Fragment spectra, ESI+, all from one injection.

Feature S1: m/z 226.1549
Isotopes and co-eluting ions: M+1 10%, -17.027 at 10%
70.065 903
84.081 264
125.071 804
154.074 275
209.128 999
Likely formula C11H19N3O2 ([M+H]+, ion C11H20N3O2+). Class: Carboxylic acids and derivatives. Estimated probability 0.82. Observed at 19.3 min. Collision energy 50.
Peak assignments: 209.128 C11H17N2O2+ (NH3 lost); 154.074 C7H10N2O2+•; 125.071 C6H9N2O+ (C5H11NO lost); 84.081 C5H10N+ (C6H10N2O2 lost); 70.065 C4H8N+ (C7H12N2O2 lost)
Ranked candidates for C11H19N3O2 [M+H]+: NCCCCC1NC(=O)C2CCCN2C1=O, p=30%; none of these, p=70%

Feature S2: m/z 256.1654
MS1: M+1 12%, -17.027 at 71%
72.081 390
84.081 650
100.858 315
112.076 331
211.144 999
Best ion formula, uncertain: C12H22N3O3+. Class: Carboxylic acids and derivatives. Estimated probability 0.72. Observed at 19.3 min. Collision energy 50.
Peak assignments: 211.144 C11H19N2O2+ (CH3NO lost); 112.076 C6H10NO+ (C6H12N2O2 lost); 84.081 C5H10N+ (C7H12N2O3 lost); 72.081 C4H10N+ (C8H12N2O3 lost)

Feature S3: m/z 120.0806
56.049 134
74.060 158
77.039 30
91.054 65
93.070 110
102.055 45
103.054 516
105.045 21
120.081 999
Ion formula C8H10N+; adduct and structure open. Possibly formed in the source. Estimated probability 1.00. Observed at 19.3 min. Collision energy 50.
Peak assignments: 120.081 C8H10N+ (precursor); 103.054 C8H7+ (NH3 lost); 93.070 C7H9+ (HCN lost); 91.054 C7H7+ (CH3N lost); 77.039 C6H5+ (C2H5N lost); 56.049 C3H6N+ (C5H4 lost)

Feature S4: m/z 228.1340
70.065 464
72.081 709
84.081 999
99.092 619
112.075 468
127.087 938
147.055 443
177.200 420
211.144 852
Ion formula C10H18N3O3+; adduct and structure open. This ion alone may not settle the call. Estimated probability 0.97. Observed at 19.3 min. Collision energy 50.
Peak assignments: 147.055 C8H7N2O+ (C2H11NO2 lost); 127.087 C6H11N2O+ (C4H7NO2 lost); 112.075 C6H10NO+ (C4H8N2O2 lost); 99.092 C5H11N2+ (C5H7NO3 lost); 84.081 C5H10N+ (C5H8N2O3 lost); 72.081 C4H10N+ (C6H8N2O3 lost); 70.065 C4H8N+ (C6H10N2O3 lost)

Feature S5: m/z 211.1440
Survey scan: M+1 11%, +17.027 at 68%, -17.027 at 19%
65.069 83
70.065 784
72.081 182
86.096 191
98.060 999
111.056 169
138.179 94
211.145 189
Ion formula C11H19N2O2+; adduct and structure open. Class: Carboxylic acids and derivatives. Estimated probability 1.00. Observed at 19.3 min. Collision energy 50.
Peak assignments: 211.145 C11H19N2O2+ (precursor); 111.056 C5H7N2O+ (C6H12O lost); 98.060 C5H8NO+ (C6H11NO lost); 86.096 C5H12N+ (C6H7NO2 lost); 72.081 C4H10N+ (C7H9NO2 lost); 70.065 C4H8N+ (C7H11NO2 lost)

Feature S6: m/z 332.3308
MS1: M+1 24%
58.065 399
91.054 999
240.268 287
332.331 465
Ion formula C23H42N+; adduct and structure open. Class: Benzene and substituted derivatives. Estimated probability 1.00. Observed at 19.2 min. Collision energy 50.
Peak assignments: 332.331 C23H42N+ (precursor); 240.268 C16H34N+ (C7H8 lost); 91.054 C7H7+; 58.065 C3H8N+

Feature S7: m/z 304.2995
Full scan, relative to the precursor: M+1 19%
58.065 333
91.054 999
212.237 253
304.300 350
Ion formula C21H38N+; adduct and structure open. Class: Benzene and substituted derivatives. Estimated probability 1.00. Observed at 19.3 min. Collision energy 50.
Peak assignments: 304.300 C21H38N+ (precursor); 212.237 C14H30N+ (C7H8 lost); 91.054 C7H7+; 58.065 C3H8N+

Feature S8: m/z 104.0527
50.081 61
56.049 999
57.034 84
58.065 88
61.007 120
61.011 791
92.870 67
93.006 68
Ion formula C4H10NS+; adduct and structure open. Possibly formed in the source. Estimated probability 1.00. Observed at 19.3 min. Collision energy 50.
Peak assignments: 61.011 C2H5S+ (C2H5N lost); 58.065 C3H8N+ (CH2S lost); 56.049 C3H6N+ (CH4S lost)

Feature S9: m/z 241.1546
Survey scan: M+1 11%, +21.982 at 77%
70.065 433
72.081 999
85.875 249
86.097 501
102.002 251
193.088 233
Ion formula C12H21N2O3+; adduct and structure open. Estimated probability 0.99. Observed at 19.3 min. Collision energy 50.
Peak assignments: 86.097 C5H12N+ (C7H9NO3 lost); 72.081 C4H10N+ (C8H11NO3 lost); 70.065 C4H8N+ (C8H13NO3 lost)

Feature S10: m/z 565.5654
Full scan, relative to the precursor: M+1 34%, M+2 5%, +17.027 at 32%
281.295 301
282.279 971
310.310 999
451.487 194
Likely formula C36H72N2O2 ([M+H]+, ion C36H73N2O2+). Estimated probability 0.99. Observed at 19.3 min. Collision energy 50.
Peak assignments: 451.487 C31H63O+ (C5H10N2O lost); 310.310 C20H40NO+; 282.279 C18H36NO+; 281.295 C18H37N2+
Ranked candidates for C36H72N2O2 [M+H]+: N-[2-(hexadecanoylamino)ethyl]octadecanamide, CCCCCCCCCCCCCCCCCC(=O)NCCNC(=O)CCCCCCCCCCCCCCC, p=53%; none of these, p=47%

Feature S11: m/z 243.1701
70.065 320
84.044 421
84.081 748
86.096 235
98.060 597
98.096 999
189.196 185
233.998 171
Ion formula C12H23N2O3+; adduct and structure open. Estimated probability 0.96. Observed at 19.3 min. Collision energy 50.
Peak assignments: 98.096 C6H12N+ (C6H11NO3 lost); 98.060 C5H8NO+ (C7H15NO2 lost); 86.096 C5H12N+ (C7H11NO3 lost); 84.081 C5H10N+ (C7H13NO3 lost); 84.044 C4H6NO+ (C8H17NO2 lost); 70.065 C4H8N+ (C8H15NO3 lost)

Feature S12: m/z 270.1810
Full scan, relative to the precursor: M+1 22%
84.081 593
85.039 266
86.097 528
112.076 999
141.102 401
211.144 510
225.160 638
Ion formula C13H24N3O3+; adduct and structure open. Class: Carboxylic acids and derivatives. Estimated probability 0.94. Observed at 19.3 min. Collision energy 50.
Peak assignments: 225.160 C12H21N2O2+ (CH3NO lost); 211.144 C11H19N2O2+ (C2H5NO lost); 141.102 C7H13N2O+ (C6H11NO2 lost); 112.076 C6H10NO+ (C7H14N2O2 lost); 86.097 C5H12N+ (C8H12N2O3 lost); 85.039 C3H5N2O+ (C10H19NO2 lost); 84.081 C5H10N+ (C8H14N2O3 lost)

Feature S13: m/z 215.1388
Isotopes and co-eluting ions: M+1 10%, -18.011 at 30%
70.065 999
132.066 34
Likely formula C10H18N2O3 ([M+H]+, ion C10H19N2O3+). Class: Carboxylic acids and derivatives. Estimated probability 0.98. Observed at 19.3 min. Collision energy 50.
Peak assignments: 70.065 C4H8N+ (C6H11NO3 lost)
Ranked candidates for C10H18N2O3 [M+H]+: H-Pro-Val-OH, CC(C)C(NC(=O)C1CCCN1)C(=O)O, p=26%; none of these, p=74%

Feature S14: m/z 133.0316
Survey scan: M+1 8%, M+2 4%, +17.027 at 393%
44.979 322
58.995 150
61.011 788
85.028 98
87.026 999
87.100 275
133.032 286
Ion formula C5H9O2S+; adduct and structure open. Estimated probability 1.00. Observed at 19.2 min. Collision energy 50.
Peak assignments: 133.032 C5H9O2S+ (precursor); 87.026 C4H7S+ (CH2O2 lost); 85.028 C4H5O2+ (CH4S lost); 61.011 C2H5S+ (C3H4O2 lost); 58.995 C2H3S+ (C3H6O2 lost); 44.979 CHS+ (C4H8O2 lost)

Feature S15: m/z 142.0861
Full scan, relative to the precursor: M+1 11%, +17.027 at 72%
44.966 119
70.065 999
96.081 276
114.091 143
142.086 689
Ion formula C7H12NO2+; adduct and structure open. Estimated probability 1.00. Observed at 19.3 min. Collision energy 50.
Peak assignments: 142.086 C7H12NO2+ (precursor); 114.091 C6H12NO+ (CO lost); 96.081 C6H10N+ (CH2O2 lost); 70.065 C4H8N+ (C3H4O2 lost)
Ranked candidates for C7H11NO2 [M+H]+: CC1OC(=O)C2CCCN12, p=18%; none of these, p=82%

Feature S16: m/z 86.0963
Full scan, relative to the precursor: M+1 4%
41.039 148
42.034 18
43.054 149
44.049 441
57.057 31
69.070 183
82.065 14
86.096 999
Ion formula C5H12N+; adduct and structure open. Possibly formed in the source. Estimated probability 1.00. Observed at 19.2 min. Collision energy 50.
Peak assignments: 86.096 C5H12N+ (precursor); 69.070 C5H9+ (NH3 lost); 44.049 C2H6N+ (C3H6 lost); 43.054 C3H7+ (C2H5N lost); 42.034 C2H4N+ (C3H8 lost); 41.039 C3H5+ (C2H7N lost)

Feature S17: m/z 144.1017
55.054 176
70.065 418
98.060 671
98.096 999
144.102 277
Ion formula C7H14NO2+; adduct and structure open. Class: Carboxylic acids and derivatives. Estimated probability 1.00. Observed at 19.3 min. Collision energy 50.
Peak assignments: 144.102 C7H14NO2+ (precursor); 98.096 C6H12N+ (CH2O2 lost); 98.060 C5H8NO+ (C2H6O lost); 70.065 C4H8N+ (C3H6O2 lost); 55.054 C4H7+ (C3H7NO2 lost)

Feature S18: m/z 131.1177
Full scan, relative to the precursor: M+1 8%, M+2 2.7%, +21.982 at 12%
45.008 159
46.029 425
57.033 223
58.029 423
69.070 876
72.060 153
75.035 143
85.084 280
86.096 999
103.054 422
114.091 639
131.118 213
Likely formula C6H14N2O ([M+H]+, ion C6H15N2O+). Class: Carboxylic acids and derivatives. Estimated probability 0.96. Observed at 19.3 min. Collision energy 50.
Peak assignments: 131.118 C6H15N2O+ (precursor); 114.091 C6H12NO+ (NH3 lost); 86.096 C5H12N+ (CH3NO lost); 69.070 C5H9+ (CH6N2O lost); 58.029 C2H4NO+ (C4H11N lost); 57.033 C3H5O+ (C3H10N2 lost); 46.029 CH4NO+ (C5H11N lost)
Ranked candidates for C6H14N2O [M+H]+: N-(5-aminopentyl)formamide, NCCCCCNC=O, p=45%; none of these, p=55%

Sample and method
Sample origin: Escherichia coli
Instrument: Thermo Orbitrap Exploris 240
Strain: clinical isolate
Material: culture supernatant
Time: 4 h
Dose: 4x MIC
Dataset: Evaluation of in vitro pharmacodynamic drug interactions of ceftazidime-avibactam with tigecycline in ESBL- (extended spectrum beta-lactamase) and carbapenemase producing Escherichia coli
